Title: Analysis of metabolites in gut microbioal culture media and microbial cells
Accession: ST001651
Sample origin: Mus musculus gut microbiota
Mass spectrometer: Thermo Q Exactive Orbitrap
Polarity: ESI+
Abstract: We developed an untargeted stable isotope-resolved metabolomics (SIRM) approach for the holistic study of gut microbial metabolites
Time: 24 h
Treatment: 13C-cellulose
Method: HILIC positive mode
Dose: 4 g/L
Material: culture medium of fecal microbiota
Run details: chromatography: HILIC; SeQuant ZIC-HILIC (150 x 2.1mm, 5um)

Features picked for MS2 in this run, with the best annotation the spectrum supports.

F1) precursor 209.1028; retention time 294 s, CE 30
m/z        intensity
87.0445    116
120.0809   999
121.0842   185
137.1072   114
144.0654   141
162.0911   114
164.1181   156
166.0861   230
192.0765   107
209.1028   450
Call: Ion formula probably C9H13N4O2+. (p = 0.87)

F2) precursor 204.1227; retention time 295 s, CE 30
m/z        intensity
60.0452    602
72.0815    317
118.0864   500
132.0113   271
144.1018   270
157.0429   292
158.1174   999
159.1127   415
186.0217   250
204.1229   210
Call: Composition C9H18NO4+; not identified further. (p = 1.00)

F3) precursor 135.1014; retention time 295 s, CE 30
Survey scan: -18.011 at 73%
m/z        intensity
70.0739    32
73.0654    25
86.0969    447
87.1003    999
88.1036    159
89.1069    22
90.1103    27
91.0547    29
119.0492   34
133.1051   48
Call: Unassigned.

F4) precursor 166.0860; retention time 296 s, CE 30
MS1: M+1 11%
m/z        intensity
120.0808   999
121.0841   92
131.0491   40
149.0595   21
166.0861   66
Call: C9H11NO2, seen as [M+H]+. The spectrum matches Phenylalanine, C(N)(Cc1ccccc1)C(=O)O (MSI level 2). Possibly an in-source product of F1.

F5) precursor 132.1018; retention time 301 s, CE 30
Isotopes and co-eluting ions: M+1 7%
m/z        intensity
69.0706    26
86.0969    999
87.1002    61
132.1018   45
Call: Ion C6H14NO2+, likely [M+H]+ of C6H13NO2; structure open. (p = 0.99).
Candidates for C6H13NO2 [M+H]+, with the chance of each: 2-(propylamino)propanoic acid, CCCNC(C)C(=O)O, p=0.10 | Leucine, CC(C)CC(N)C(=O)O, p=0.09 | something else, p=0.81

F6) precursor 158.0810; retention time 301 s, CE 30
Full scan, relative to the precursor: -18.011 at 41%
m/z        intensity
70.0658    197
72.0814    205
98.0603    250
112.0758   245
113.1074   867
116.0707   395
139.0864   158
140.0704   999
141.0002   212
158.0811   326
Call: Ion C7H12NO3+, likely [M+H]+ of C7H11NO3; structure open. (p = 0.93)

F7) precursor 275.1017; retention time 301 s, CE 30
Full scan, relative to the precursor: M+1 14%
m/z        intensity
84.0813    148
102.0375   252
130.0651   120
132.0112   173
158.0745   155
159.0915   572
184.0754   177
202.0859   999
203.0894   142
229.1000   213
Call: Level 4: C14H14N2O4 | [M+H]+.

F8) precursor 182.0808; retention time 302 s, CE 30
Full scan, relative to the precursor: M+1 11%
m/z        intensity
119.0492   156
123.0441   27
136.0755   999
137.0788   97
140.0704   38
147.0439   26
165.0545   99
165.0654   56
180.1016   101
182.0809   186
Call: Composition C9H12NO3+; not identified further. (p = 1.00)

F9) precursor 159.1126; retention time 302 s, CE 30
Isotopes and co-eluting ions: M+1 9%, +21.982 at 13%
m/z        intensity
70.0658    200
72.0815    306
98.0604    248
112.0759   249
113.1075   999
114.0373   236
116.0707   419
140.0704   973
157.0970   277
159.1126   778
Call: Ion C7H15N2O2+, likely [M+H]+ of C7H14N2O2; structure open. (p = 0.90).
Candidates for C7H14N2O2 [M+H]+, with the chance of each: diazocane-3-carboxylic acid, O=C(O)C1CCCCCNN1, p=0.10 | something else, p=0.90

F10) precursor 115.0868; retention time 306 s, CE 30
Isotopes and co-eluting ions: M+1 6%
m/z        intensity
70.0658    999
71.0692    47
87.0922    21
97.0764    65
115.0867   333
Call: Composition C5H11N2O+; not identified further. (p = 1.00).
Candidates, with the chance of each: 3-aminopiperidin-2-one, NC1CCCNC1=O as [M+H]+, p=0.15 | Ornithine, NCCCC(N)C(=O)O as [M+H-H2O]+, p=0.15 | prolinamide, NC(=O)C1CCCN1 as [M+H]+, p=0.04 | something else, p=0.66

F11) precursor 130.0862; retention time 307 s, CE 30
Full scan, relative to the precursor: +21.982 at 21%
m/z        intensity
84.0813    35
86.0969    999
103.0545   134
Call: Composition C6H12NO2+; not identified further. (p = 1.00)

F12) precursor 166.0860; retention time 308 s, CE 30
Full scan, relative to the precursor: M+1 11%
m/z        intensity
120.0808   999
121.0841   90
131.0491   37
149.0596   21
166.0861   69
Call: [M+H]+, C9H11NO2, NC(Cc1ccccc1)C(=O)O, Phenylalanine [level 2] No standard was run, so an isomer is possible.

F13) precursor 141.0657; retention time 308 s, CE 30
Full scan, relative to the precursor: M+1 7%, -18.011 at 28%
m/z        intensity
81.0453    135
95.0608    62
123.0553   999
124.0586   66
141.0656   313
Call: Composition C6H9N2O2+; not identified further. (p = 1.00)

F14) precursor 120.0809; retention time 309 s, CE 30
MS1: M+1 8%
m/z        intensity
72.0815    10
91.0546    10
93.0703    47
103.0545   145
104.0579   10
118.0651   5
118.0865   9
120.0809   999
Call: Composition C8H10N+; not identified further. Possibly formed in the source. (p = 1.00)

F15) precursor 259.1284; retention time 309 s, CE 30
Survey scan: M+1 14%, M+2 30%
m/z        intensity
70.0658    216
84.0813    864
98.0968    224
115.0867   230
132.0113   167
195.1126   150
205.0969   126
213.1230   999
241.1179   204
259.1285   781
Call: Ion C11H19N2O5+, likely [M+H]+ of C11H18N2O5; structure open. Likely class: Carboxylic acids and derivatives. (p = 0.89)

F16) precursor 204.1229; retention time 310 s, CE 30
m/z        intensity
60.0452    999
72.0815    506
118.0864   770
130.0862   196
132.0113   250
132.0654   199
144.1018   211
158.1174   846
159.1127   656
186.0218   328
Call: Composition C9H18NO4+; not identified further. (p = 1.00)

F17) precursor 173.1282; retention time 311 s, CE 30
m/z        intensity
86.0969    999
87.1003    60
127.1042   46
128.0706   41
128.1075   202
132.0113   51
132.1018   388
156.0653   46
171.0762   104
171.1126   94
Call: Composition C8H17N2O2+; not identified further. (p = 1.00)

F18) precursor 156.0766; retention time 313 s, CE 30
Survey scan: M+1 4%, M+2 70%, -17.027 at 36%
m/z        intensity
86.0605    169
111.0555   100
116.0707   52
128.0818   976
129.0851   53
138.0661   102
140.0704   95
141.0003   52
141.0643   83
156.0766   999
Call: Composition C6H10N3O2+; not identified further. (p = 1.00)

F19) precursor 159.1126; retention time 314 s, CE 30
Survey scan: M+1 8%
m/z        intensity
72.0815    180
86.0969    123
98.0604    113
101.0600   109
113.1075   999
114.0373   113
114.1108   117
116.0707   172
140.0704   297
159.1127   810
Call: Composition C7H15N2O2+; not identified further. (p = 0.99)

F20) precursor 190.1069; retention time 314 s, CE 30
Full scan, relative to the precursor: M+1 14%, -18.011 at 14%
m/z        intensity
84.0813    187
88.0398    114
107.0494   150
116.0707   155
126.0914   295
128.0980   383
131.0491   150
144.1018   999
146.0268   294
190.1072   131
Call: Composition C8H16NO4+; not identified further. Likely class: Carboxylic acids and derivatives. (p = 1.00)

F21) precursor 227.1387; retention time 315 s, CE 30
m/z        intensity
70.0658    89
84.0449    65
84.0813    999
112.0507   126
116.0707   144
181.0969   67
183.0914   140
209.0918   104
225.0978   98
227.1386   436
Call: Ion C11H19N2O3+, likely [M+H]+ of C11H18N2O3; structure open. (p = 0.99)

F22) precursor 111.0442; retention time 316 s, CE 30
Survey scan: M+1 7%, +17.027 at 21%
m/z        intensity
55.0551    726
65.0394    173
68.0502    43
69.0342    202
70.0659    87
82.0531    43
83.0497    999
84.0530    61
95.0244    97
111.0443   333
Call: Ion C6H7O2+, likely [M+H]+ of C6H6O2; structure open. (p = 0.93).
Candidates for C6H6O2 [M+H]+, with the chance of each: 2-Furanacetaldehyde, O=CCc1ccco1, p=0.39 | Hydroquinone, Oc1ccc(O)cc1, p=0.05 | Resorcinol, Oc1cccc(O)c1, p=0.04 | 2-(furan-3-yl)acetaldehyde, O=CCc1ccoc1, p=0.03 | something else, p=0.49

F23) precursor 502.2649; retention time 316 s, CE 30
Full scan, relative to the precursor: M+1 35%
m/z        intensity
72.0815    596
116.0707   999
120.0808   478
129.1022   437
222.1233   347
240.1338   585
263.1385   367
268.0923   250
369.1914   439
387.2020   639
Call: Ion C25H36N5O6+, likely [M+H]+ of C25H35N5O6; structure open. (p = 0.92).
Candidates for C25H35N5O6 [M+H]+, with the chance of each: NCCCCC(NC(=O)C1CCC(=O)N1)C(=O)NC(Cc1ccccc1)C(=O)N1CCCC1C(=O)O (in silico), p=0.20 | something else, p=0.80

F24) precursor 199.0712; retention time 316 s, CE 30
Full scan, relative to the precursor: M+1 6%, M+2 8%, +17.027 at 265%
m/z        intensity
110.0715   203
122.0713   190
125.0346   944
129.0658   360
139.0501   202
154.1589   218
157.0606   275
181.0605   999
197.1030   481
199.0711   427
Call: Composition C8H11N2O4+; not identified further. (p = 0.99)

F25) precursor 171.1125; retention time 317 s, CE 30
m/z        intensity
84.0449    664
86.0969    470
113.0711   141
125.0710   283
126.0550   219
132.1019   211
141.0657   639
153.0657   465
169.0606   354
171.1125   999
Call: Composition C8H15N2O2+; not identified further. (p = 0.99)

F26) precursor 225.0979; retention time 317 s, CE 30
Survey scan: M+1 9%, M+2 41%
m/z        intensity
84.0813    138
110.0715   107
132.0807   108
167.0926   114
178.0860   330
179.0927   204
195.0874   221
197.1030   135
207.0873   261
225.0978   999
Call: Ion C9H13N4O3+, likely [M+H]+ of C9H12N4O3; structure open. (p = 0.91).
Candidates for C9H12N4O3 [M+H]+, with the chance of each: O=C1NC(Cc2cnc[nH]2)C(=O)NC1CO (in silico), p=0.15 | something else, p=0.85

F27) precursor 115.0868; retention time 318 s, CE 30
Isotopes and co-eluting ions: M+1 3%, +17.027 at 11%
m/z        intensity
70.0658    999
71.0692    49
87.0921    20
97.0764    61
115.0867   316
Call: Composition C5H11N2O+; not identified further. Likely class: Carboxylic acids and derivatives. (p = 1.00)

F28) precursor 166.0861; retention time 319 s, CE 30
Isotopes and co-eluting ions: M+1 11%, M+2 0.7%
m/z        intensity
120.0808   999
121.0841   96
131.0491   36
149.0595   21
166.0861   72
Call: C9H11NO2, seen as [M+H]+. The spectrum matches Phenylalanine, NC(Cc1ccccc1)C(=O)O (MSI level 2).

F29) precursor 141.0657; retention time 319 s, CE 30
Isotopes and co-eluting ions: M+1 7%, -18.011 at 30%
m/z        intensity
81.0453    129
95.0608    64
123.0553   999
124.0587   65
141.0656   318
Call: Composition C6H9N2O2+; not identified further. Likely class: Azoles. (p = 1.00)

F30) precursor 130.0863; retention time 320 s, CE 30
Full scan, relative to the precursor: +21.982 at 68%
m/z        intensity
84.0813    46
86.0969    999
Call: Composition C6H12NO2+; not identified further. (p = 1.00)

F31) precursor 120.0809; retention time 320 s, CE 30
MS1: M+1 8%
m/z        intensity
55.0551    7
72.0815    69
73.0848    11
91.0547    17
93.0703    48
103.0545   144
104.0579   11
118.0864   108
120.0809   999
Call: Composition C8H10N+; not identified further. Possibly formed in the source. (p = 0.96)

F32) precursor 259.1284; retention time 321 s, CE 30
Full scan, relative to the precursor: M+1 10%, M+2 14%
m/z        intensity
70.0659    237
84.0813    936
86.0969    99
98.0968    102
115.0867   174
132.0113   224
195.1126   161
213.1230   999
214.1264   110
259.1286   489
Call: Ion C11H19N2O5+, likely [M+H]+ of C11H18N2O5; structure open. Likely class: Carboxylic acids and derivatives. (p = 0.89)

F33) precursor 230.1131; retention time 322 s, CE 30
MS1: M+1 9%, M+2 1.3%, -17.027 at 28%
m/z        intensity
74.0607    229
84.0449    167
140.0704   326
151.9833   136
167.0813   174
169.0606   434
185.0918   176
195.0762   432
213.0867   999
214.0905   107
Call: Composition C9H16N3O4+; not identified further. (p = 0.99)

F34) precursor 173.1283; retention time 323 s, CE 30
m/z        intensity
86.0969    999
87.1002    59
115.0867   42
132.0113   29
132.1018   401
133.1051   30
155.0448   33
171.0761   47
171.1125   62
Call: Composition C8H17N2O2+; not identified further. (p = 0.99)

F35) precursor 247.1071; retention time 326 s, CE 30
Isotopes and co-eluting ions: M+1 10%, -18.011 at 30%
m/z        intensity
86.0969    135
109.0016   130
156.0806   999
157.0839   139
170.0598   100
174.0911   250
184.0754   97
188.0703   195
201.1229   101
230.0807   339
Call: Ion C13H15N2O3+, likely [M+H]+ of C13H14N2O3; structure open. (p = 0.93).
Candidates for C13H14N2O3 [M+H]+, with the chance of each: O=C(O)C1Cc2c([nH]c3ccccc23)C(CO)N1, p=0.43 | 2-amino-5-(1H-indol-3-yl)-4-oxopentanoic acid, NC(CC(=O)Cc1c[nH]c2ccccc12)C(=O)O, p=0.04 | something else, p=0.53

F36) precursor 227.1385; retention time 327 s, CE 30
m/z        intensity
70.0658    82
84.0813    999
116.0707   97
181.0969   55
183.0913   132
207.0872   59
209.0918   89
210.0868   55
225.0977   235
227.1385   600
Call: Ion C11H19N2O3+, likely [M+H]+ of C11H18N2O3; structure open. Likely class: Carboxylic acids and derivatives. (p = 0.99)

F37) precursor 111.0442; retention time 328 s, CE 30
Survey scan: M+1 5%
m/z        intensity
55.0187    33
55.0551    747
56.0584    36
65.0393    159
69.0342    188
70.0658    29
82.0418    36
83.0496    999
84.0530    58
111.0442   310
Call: Ion C6H7O2+, likely [M+H]+ of C6H6O2; structure open. (p = 0.95).
Candidates for C6H6O2 [M+H]+, with the chance of each: 2-Furanacetaldehyde, O=CCc1ccco1, p=0.39 | Hydroquinone, Oc1ccc(O)cc1, p=0.05 | Resorcinol, Oc1cccc(O)c1, p=0.04 | 2-(furan-3-yl)acetaldehyde, O=CCc1ccoc1, p=0.03 | something else, p=0.49

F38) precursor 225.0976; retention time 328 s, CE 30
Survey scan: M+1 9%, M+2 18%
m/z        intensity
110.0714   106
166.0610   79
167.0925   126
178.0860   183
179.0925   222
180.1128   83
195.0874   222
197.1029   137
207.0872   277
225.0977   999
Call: Ion C9H13N4O3+, likely [M+H]+ of C9H12N4O3; structure open. (p = 0.92).
Candidates for C9H12N4O3 [M+H]+, with the chance of each: O=C1NC(Cc2cnc[nH]2)C(=O)NC1CO (in silico), p=0.15 | something else, p=0.85
